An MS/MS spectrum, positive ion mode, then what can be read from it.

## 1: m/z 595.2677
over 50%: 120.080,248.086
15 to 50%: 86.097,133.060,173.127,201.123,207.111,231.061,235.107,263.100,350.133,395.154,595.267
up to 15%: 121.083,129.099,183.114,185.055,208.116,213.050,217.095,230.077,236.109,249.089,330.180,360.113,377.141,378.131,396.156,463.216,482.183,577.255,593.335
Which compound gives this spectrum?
C26H39N6O10+; most likely C26H38N6O10 as [M+H]+. No structure assigned. Observed at 201 s.
Fragment ions: m/z 595.267 C26H39N6O10+ precursor | m/z 378.131 C17H20N3O7+ | m/z 360.113 C12H18N5O8+ | m/z 263.100 C8H15N4O6+ | m/z 231.061 C8H11N2O6+ | m/z 230.077 C8H12N3O5+ | m/z 201.123 C9H17N2O3+ | m/z 183.114 C9H15N2O2+ | m/z 120.080 C8H10N+ | m/z 86.097 C5H12N+

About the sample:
Source given for the study: food metagenome
Mass spectrometer: maXis
Run details: food category: food_source_plant; material: Hummus; method: C18 reverse phase UHPLC, ESI positive, Bruker maXis impact HD; setting: solid material, frozen; extract: ethanol-water (19:1)
Dataset: GFOP - Food - Beverage - Data set 1
Keywords: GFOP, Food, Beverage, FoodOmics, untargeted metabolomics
